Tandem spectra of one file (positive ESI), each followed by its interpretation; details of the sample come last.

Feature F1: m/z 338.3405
95.085(1069) = C7H11+;97.101(1722) = C7H13+;100.076(661) = C5H10NO+;109.101(1076) = C8H13+;111.080(550) = C7H11O+;111.117(1217) = C8H15+
114.091(1189) = C6H12NO+;121.101(833) = C9H13+;123.117(734) = C9H15+;125.096(537) = C8H13O+;125.132(490) = C9H17+;128.107(983) = C7H14NO+
135.117(1162) = C10H15+;139.111(569) = C9H15O+ (loss of C13H29N);142.122(704) = C8H16NO+ (loss of C14H28);149.132(1103) = C11H17+ (loss of C11H27NO);156.138(591) = C9H18NO+ (loss of C13H26);163.148(763) = C12H19+ (loss of C10H25NO)
170.154(515) = C10H20NO+ (loss of C12H24);177.163(516) = C13H21+ (loss of C9H23NO);184.169(484) = C11H22NO+ (loss of C11H22);198.185(472) = C12H24NO+ (loss of C10H20);212.200(449) = C13H26NO+ (loss of C9H18);240.232(401) = C15H30NO+ (loss of C7H14)
254.247(413) = C16H32NO+ (loss of C6H12);303.304(3115) = C22H39+ (loss of H2O + NH3);321.315(3117) = C22H41O+ (loss of NH3);338.341(9999) = C22H44NO+ (precursor)
Best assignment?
C22H44NO+; most likely C22H43NO as [M+H]+. No structure assigned. Likely class: Fatty Acyls. Confidence 0.97. Observed at 39.1 min.

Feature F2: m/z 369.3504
95.085(545) = C7H11+;97.101(251) = C7H13+;109.101(767) = C8H13+;111.117(220) = C8H15+;121.101(289) = C9H13+;123.117(447) = C9H15+
135.117(1078) = C10H15+;147.117(1313) = C11H15+;149.132(536) = C11H17+;161.132(1251) = C12H17+;163.148(283) = C12H19+;175.148(547) = C13H19+ (loss of C14H26)
189.163(480) = C14H21+ (loss of C13H24);201.163(213) = C15H21+ (loss of C12H24);203.179(420) = C15H23+ (loss of C12H22);215.179(529) = C16H23+ (loss of C11H22);219.210(218) = C16H27+ (loss of C11H18);229.195(320) = C17H25+ (loss of C10H20)
233.226(431) = C17H29+ (loss of C10H16);243.210(597) = C18H27+ (loss of C9H18);247.241(271) = C18H31+ (loss of C9H14);257.226(424) = C19H29+ (loss of C8H16);259.242(626) = C19H31+ (loss of C8H14);273.257(331) = C20H33+ (loss of C7H12)
287.273(472) = C21H35+ (loss of C6H10);310.310(268);324.325(877);369.351(9999) = C27H45+ (precursor)
Identity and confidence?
Ion formula C27H45+; adduct and structure open. Confidence 1.00. Observed at 34.4 min.

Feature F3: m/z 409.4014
95.085(5445) = C7H11+;97.101(6781) = C7H13+;107.085(938) = C8H11+;109.101(9863) = C8H13+;111.091(1133);111.117(7672) = C8H15+
114.091(2052);121.101(1334) = C9H13+;123.116(9999) = C9H15+;125.132(2863) = C9H17+;127.111(993) = C8H15O+;135.116(1176) = C10H15+
137.132(6036) = C10H17+;141.127(1259) = C9H17O+;143.081(1944);149.132(1866) = C11H17+;151.148(4836) = C11H19+;154.122(1304)
163.148(1492) = C12H19+;165.163(2932) = C12H21+;171.148(2202);177.163(1037) = C13H21+;179.179(1127) = C13H23+;183.174(1218) = C12H23O+
191.179(1013) = C14H23+;205.194(1378) = C15H25+;347.341(4690);391.392(1490) = C27H51O+ (loss of H2O)
What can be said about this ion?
C27H53O2+; most likely C27H52O2 as [M+H]+. No structure assigned. Confidence 0.93. Observed at 35.1 min.

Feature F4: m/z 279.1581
95.085(292) = C7H11+ (loss of C9H12O4);109.101(350) = C8H13+ (loss of C8H10O4);121.101(224) = C9H13+ (loss of C7H10O4);123.117(256) = C9H15+ (loss of C7H8O4);135.117(224) = C10H15+ (loss of C6H8O4);149.023(9999) = C8H5O3+ (loss of C8H18O)
261.219(341)
What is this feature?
[M+H]+ of C16H22O4. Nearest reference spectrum Dibutyl phthalate, c1cccc(C(=O)OCCCC)c1C(=O)OCCCC; the fit is partial, so an isomer is as likely. Compound class: Benzenoids > Benzene and substituted derivatives. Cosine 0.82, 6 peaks. Observed at 36.7 min.

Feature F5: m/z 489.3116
233.153(220);234.157(212);251.163(212);321.124(1774) = C17H22O4P+ (loss of C12H24);377.187(9999) = C21H30O4P+ (loss of C8H16);433.249(2734) = C25H38O4P+ (loss of C4H8)
489.311(370) = C29H46O4P+ (precursor)
What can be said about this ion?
C29H46O4P+; most likely C29H45O4P as [M+H]+. No structure assigned. Confidence 0.92. Observed at 31.3 min.
Candidates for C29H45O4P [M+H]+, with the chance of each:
- bis(2,4-ditert-butylphenyl) methyl phosphate, COP(=O)(Oc1ccc(C(C)(C)C)cc1C(C)(C)C)Oc1ccc(C(C)(C)C)cc1C(C)(C)C 0.20
- something else 0.80

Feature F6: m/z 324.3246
93.070(336) = C7H9+;95.085(1634) = C7H11+;97.065(381) = C6H9O+;97.101(1060) = C7H13+;99.080(220) = C6H11O+;101.060(164)
107.085(463) = C8H11+;109.101(1166) = C8H13+;111.080(327) = C7H11O+;111.117(620) = C8H15+;113.096(328) = C7H13O+;121.101(671) = C9H13+
123.116(670) = C9H15+;125.096(412) = C8H13O+ (loss of C13H29N);125.132(177) = C9H17+ (loss of C12H25NO);135.080(188);135.116(764) = C10H15+ (loss of C11H27NO);137.132(278) = C10H17+ (loss of C11H25NO)
139.111(372) = C9H15O+ (loss of C12H27N);149.132(484) = C11H17+ (loss of C10H25NO);153.127(185) = C10H17O+ (loss of C11H25N);163.148(317) = C12H19+ (loss of C9H23NO);177.163(157) = C13H21+ (loss of C8H21NO);282.314(200) = C19H40N+ (loss of C2H2O)
283.317(170);289.288(510) = C21H37+ (loss of H2O + NH3);307.299(3715) = C21H39O+ (loss of NH3);324.325(9999) = C21H42NO+ (precursor)
What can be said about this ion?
Ion formula C21H42NO+; adduct and structure open. Likely class: Fatty Acyls. Confidence 1.00. Observed at 33.4 min.

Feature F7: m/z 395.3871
95.085(4533) = C7H11+;97.101(5683) = C7H13+;107.085(428) = C8H11+;109.101(9999) = C8H13+;111.117(6757) = C8H15+;121.101(665) = C9H13+
123.117(7392) = C9H15+;125.132(2856) = C9H17+;127.111(1734) = C8H15O+;129.102(910);135.116(869) = C10H15+;137.132(4663) = C10H17+
139.148(718) = C10H19+;149.132(2308) = C11H17+;151.148(6083) = C11H19+;153.163(363);163.148(756) = C12H19+;165.163(2162) = C12H21+
167.143(390);177.163(857) = C13H21+;179.179(1060) = C13H23+;191.179(2367) = C14H23+;193.195(1221) = C14H25+;205.195(450) = C15H25+ (loss of C11H26O2)
207.210(449) = C15H27+ (loss of C11H24O2);233.226(1069);235.241(444) = C17H31+ (loss of C9H20O2);339.245(1198)
Annotation?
C26H51O2+; most likely C26H50O2 as [M+H]+. No structure assigned. Confidence 0.80. Observed at 30.4 min.

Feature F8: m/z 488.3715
109.101(1378) = C8H13+;123.079(846) = C8H11O+;123.116(723) = C9H15+;135.080(2160) = C9H11O+;135.116(611) = C10H15+;139.074(779) = C8H11O2+
149.059(896) = C9H9O2+;149.096(912) = C10H13O+;149.132(926) = C11H17+;153.090(673) = C9H13O2+;153.127(762) = C10H17O+;163.075(758) = C10H11O2+
163.148(1601) = C12H19+;165.163(851) = C12H21+;177.090(926) = C11H13O2+;181.085(631) = C10H13O3+;187.147(1006) = C14H19+;191.142(1756) = C13H19O+
195.137(3581) = C12H19O2+;205.158(5458) = C14H21O+;209.153(3313) = C13H21O2+;215.142(1709) = C15H19O+;233.153(9799) = C15H21O2+;251.163(9999) = C15H23O3+
327.252(2152) = C19H35O4+ (loss of C11H15N);345.204(1684) = C21H29O4+ (loss of C9H21N);432.240(654);453.335(761) = C30H45O3+ (loss of H2O + NH3)
What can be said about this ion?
Ion formula C30H50NO4+; adduct and structure open. Confidence 0.99. Observed at 32.4 min.

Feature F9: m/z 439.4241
95.085(399) = C7H11+;100.076(918) = C5H10NO+;109.101(415) = C8H13+;112.075(498) = C6H10NO+;123.117(7963) = C9H15+;138.127(6860) = C9H16N+
140.107(3667) = C8H14NO+;140.143(293);141.110(1369);156.138(4799) = C9H18NO+;168.138(332);173.165(250)
183.148(211);201.160(244);284.294(9682) = C18H38NO+ (loss of C9H17NO);310.310(883) = C20H40NO+ (loss of C7H15NO);327.077(5585);350.341(1708) = C23H44NO+ (loss of C4H11NO)
383.140(1814);406.404(1877);439.426(9999) = C27H55N2O2+ (precursor)
Identity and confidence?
C27H55N2O2+; most likely C27H54N2O2 as [M+H]+. No structure assigned. Likely class: Fatty Acyls. Confidence 0.94. Observed at 35.3 min.
Candidates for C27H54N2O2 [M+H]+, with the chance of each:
- CCCCCCCCCCCCCCCCCC(=O)NC1CC(C)(C)N(O)C(C)(C)C1 0.61
- something else 0.39

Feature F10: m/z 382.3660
114.091(207);323.330(9999) = C22H43O+ (loss of C2H5NO);354.372(3066) = C23H48NO+ (loss of CO);364.357(807) = C24H46NO+ (loss of H2O);382.368(2001) = C24H48NO2+ (precursor)
What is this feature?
C24H48NO2+; most likely C24H47NO2 as [M+H]+. No structure assigned. Confidence 0.94. Observed at 36.9 min.

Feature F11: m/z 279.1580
95.085(312) = C7H11+ (loss of C9H12O4);109.101(333) = C8H13+ (loss of C8H10O4);121.101(289) = C9H13+ (loss of C7H10O4);123.117(211) = C9H15+ (loss of C7H8O4);149.023(9999) = C8H5O3+ (loss of C8H18O);149.133(218)
261.221(362);279.154(888)
Annotation?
Level 3: C16H22O4 | [M+H]+ | Dibutyl phthalate or isomer | c1cccc(C(=O)OCCCC)c1C(=O)OCCCC. Class: Benzenoids / Benzene and substituted derivatives. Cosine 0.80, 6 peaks. Observed at 38.7 min.

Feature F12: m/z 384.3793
298.310(147);323.330(5253) = C22H43O+ (loss of C2H7NO);338.377(1076) = C23H48N+ (loss of CH2O2);366.371(545) = C24H48NO+ (loss of H2O);384.382(9999) = C24H50NO2+ (precursor)
Annotation?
C24H50NO2+; most likely C24H49NO2 as [M+H]+. No structure assigned. Confidence 0.96. Observed at 39.0 min.

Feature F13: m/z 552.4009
104.107(4477) = C5H14NO+;184.073(9999) = C5H15NO4P+;258.109(263);369.335(262);534.391(945) = C28H57NO6P+ (loss of H2O);552.402(2035) = C28H59NO7P+ (precursor)
What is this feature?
Lipid: LPC 20:0 (C28H58NO7P, [M+H]+). Observed at 29.1 min.

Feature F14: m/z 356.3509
100.075(328);270.315(689) = C18H40N+ (loss of C4H6O2);286.010(255);295.298(429) = C20H39O+ (loss of C2H7NO);296.330(1192) = C20H42N+ (loss of C2H4O2);310.346(902) = C21H44N+ (loss of CH2O2)
314.304(337);326.341(335);328.356(1993) = C21H46NO+ (loss of CO);338.341(9999) = C22H44NO+ (loss of H2O);356.352(7426) = C22H46NO2+ (precursor)
Annotation?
Best ion formula, uncertain: C22H46NO2+. Confidence 0.80. Observed at 34.1 min.

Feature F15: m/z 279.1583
93.070(226);95.085(1189) = C7H11+ (loss of C9H12O4);97.064(225);97.101(972) = C7H13+ (loss of C9H10O4);107.085(327);109.101(1091) = C8H13+ (loss of C8H10O4)
111.080(300);111.116(691) = C8H15+ (loss of C8H8O4);121.101(980) = C9H13+ (loss of C7H10O4);123.080(286);123.116(890) = C9H15+ (loss of C7H8O4);125.096(350)
125.132(205);135.117(865) = C10H15+ (loss of C6H8O4);137.095(336);137.132(337);139.112(228);149.023(9999) = C8H5O3+ (loss of C8H18O)
149.132(667) = C11H17+ (loss of C5H6O4);151.148(261);163.148(558) = C12H19+ (loss of C4H4O4);165.164(281);177.163(380);191.179(235)
205.195(239);261.220(366);261.257(1909)
What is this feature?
C16H23O4+; most likely C16H22O4 as [M+H]+. No structure assigned. Likely class: Benzene and substituted derivatives. Confidence 0.99. Observed at 31.3 min.
Candidates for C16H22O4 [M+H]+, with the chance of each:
- Dibutyl phthalate, CCCCOC(=O)c1ccccc1C(=O)OCCCC 0.15
- Diisobutyl phthalate, CC(C)COC(=O)c1ccccc1C(=O)OCC(C)C 0.09
- MEHP, CCCCC(CC)COC(=O)c1ccccc1C(=O)O 0.05
- something else 0.71

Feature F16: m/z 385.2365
95.085(357);109.101(261);188.083(283);189.091(1154) = C12H13O2+ (loss of C12H20O2);217.122(2311) = C14H17O2+ (loss of C10H16O2);227.106(766) = C15H15O2+ (loss of C9H18O2)
255.101(1169) = C16H15O3+ (loss of C8H18O);255.174(277);270.315(404);283.169(9999) = C19H23O2+ (loss of C5H10O2);311.163(3669) = C20H23O3+ (loss of C4H10O);311.236(1124) = C22H31O+ (loss of C2H2O3)
323.330(502);324.326(501);329.130(278);329.174(2103) = C20H25O4+ (loss of C4H8);339.231(5737) = C23H31O2+ (loss of CH2O2);366.371(671)
367.226(3071) = C24H31O3+ (loss of H2O);367.369(255);385.235(3479) = C24H33O4+ (precursor)
Best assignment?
Ion formula C24H33O4+; adduct and structure open. Confidence 1.00. Observed at 32.7 min.

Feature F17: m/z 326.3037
140.107(207);228.231(250);252.268(555) = C17H34N+ (loss of C3H6O2);268.263(9999) = C17H34NO+ (loss of C3H6O);294.279(806) = C19H36NO+ (loss of CH4O);326.306(2189) = C20H40NO2+ (precursor)
What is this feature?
Ion formula C20H40NO2+; adduct and structure open. Confidence 0.99. Observed at 32.5 min.

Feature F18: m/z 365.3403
95.085(4692) = C7H11+;97.101(2614) = C7H13+;109.065(1465) = C7H9O+;109.101(7436) = C8H13+;111.117(2278) = C8H15+;113.059(9999) = C6H9O2+
123.080(3310) = C8H11O+;123.117(7616) = C9H15+;127.075(3249) = C7H11O2+;137.096(3684) = C9H13O+;137.132(6708) = C10H17+;141.091(2856) = C8H13O2+
151.111(2563) = C10H15O+;151.148(5405) = C11H19+;155.106(3654) = C9H15O2+;165.127(2062) = C11H17O+;165.163(2944) = C12H21+;169.122(1866) = C10H17O2+ (loss of C14H28)
179.143(2411) = C12H19O+ (loss of C12H26O);179.179(1783) = C13H23+ (loss of C11H22O2);183.137(1727) = C11H19O2+ (loss of C13H26);193.158(1649) = C13H21O+ (loss of C11H24O);193.195(1537) = C14H25+ (loss of C10H20O2);197.153(1754) = C12H21O2+ (loss of C12H24)
207.174(1390) = C14H23O+ (loss of C10H22O);319.335(1838) = C23H43+ (loss of CH2O2);347.330(2807) = C24H43O+ (loss of H2O);365.339(3620) = C24H45O2+ (precursor)
What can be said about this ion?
Ion formula C24H45O2+; adduct and structure open. Confidence 0.96. Observed at 36.4 min.

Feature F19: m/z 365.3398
95.085(5361) = C7H11+;97.101(3012) = C7H13+;109.065(1691) = C7H9O+;109.101(8798) = C8H13+;111.080(1739) = C7H11O+;111.117(2810) = C8H15+
113.059(9999) = C6H9O2+;121.101(1736) = C9H13+;123.080(3776) = C8H11O+;123.117(8319) = C9H15+;127.075(3232) = C7H11O2+;137.096(4423) = C9H13O+
137.132(7377) = C10H17+;141.091(2842) = C8H13O2+;151.111(2824) = C10H15O+;151.148(5795) = C11H19+;155.106(3217) = C9H15O2+;165.127(1853) = C11H17O+
165.163(2846) = C12H21+;169.122(1631) = C10H17O2+ (loss of C14H28);179.143(2235) = C12H19O+ (loss of C12H26O);179.179(1997) = C13H23+ (loss of C11H22O2);193.158(1564) = C13H21O+ (loss of C11H24O);197.153(1483) = C12H21O2+ (loss of C12H24)
294.279(3225);319.336(1758) = C23H43+ (loss of CH2O2);347.329(1858) = C24H43O+ (loss of H2O);365.338(4428) = C24H45O2+ (precursor)
Best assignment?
Ion formula C24H45O2+; adduct and structure open. Confidence 0.96. Observed at 35.3 min.

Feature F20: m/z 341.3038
95.085(1018) = C7H11+;97.101(567) = C7H13+;103.075(152) = C5H11O2+;109.101(771) = C8H13+;111.117(322) = C8H15+;117.091(65) = C6H13O2+
123.117(453) = C9H15+;125.132(80) = C9H17+;137.132(226) = C10H17+;151.148(85) = C11H19+ (loss of C10H22O3);155.118(129);170.141(95)
228.232(112);249.257(95) = C18H33+ (loss of C3H8O3);267.268(284) = C18H35O+ (loss of C3H6O2);285.278(1059) = C18H37O2+ (loss of C3H4O);341.304(9999) = C21H41O3+ (precursor)
Identity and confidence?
Ion formula C21H41O3+; adduct and structure open. Likely class: Glycerolipids. Confidence 1.00. Observed at 30.5 min.

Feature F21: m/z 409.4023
93.070(765) = C7H9+;95.085(7079) = C7H11+;97.101(5639) = C7H13+;99.080(805) = C6H11O+;107.085(1345) = C8H11+;109.101(9999) = C8H13+
111.080(710) = C7H11O+;111.117(4416) = C8H15+;113.096(640) = C7H13O+;114.091(2080);121.101(1952) = C9H13+;123.116(9506) = C9H15+
125.096(720) = C8H13O+;125.132(1136) = C9H17+;127.111(820) = C8H15O+;135.117(1332) = C10H15+;137.132(3991) = C10H17+;149.132(1838) = C11H17+
151.148(3174) = C11H19+;154.122(1371);163.148(1212) = C12H19+;165.163(1687) = C12H21+;171.149(1120);177.127(4541)
177.163(947) = C13H21+;191.179(825) = C14H23+;353.246(654);391.365(712)
Annotation?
C27H53O2+; most likely C27H52O2 as [M+H]+. No structure assigned. Confidence 0.92. Observed at 36.2 min.

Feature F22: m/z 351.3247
95.085(6747) = C7H11+;97.101(4218) = C7H13+;109.101(9081) = C8H13+;111.117(3388) = C8H15+;113.059(2822) = C6H9O2+;123.080(1409) = C8H11O+
123.117(8857) = C9H15+;137.096(1813) = C9H13O+;137.132(9999) = C10H17+;141.091(2087) = C8H13O2+;151.111(1461) = C10H15O+;151.148(4753) = C11H19+
165.127(2541) = C11H17O+ (loss of C12H26O);165.163(2678) = C12H21+ (loss of C11H22O2);179.143(1927) = C12H19O+ (loss of C11H24O);179.179(3332) = C13H23+ (loss of C10H20O2);183.137(6469) = C11H19O2+ (loss of C12H24);189.163(1545) = C14H21+ (loss of C9H22O2)
193.158(1398) = C13H21O+ (loss of C10H22O);193.195(1412) = C14H25+ (loss of C9H18O2);207.174(2113) = C14H23O+ (loss of C9H20O);221.189(1662) = C15H25O+ (loss of C8H18O);221.226(1468) = C16H29+ (loss of C7H14O2);225.184(1416) = C14H25O2+ (loss of C9H18)
249.220(2378) = C17H29O+ (loss of C6H14O);315.304(2119) = C23H39+ (loss of 2 H2O);333.314(5458) = C23H41O+ (loss of H2O);351.324(5390) = C23H43O2+ (precursor)
What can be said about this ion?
Ion formula C23H43O2+; adduct and structure open. Confidence 0.98. Observed at 34.0 min.

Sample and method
Organism: Homo sapiens
MS platform: LTQ Orbitrap Velos
Study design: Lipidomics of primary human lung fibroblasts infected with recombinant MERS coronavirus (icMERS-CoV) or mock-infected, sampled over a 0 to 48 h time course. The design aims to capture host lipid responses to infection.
Sample: time: 48 h; material: primary lung fibroblasts; method: lipidomics LC-MS/MS, HSST3 column, positive mode; treatment: mock infection (control)
Study: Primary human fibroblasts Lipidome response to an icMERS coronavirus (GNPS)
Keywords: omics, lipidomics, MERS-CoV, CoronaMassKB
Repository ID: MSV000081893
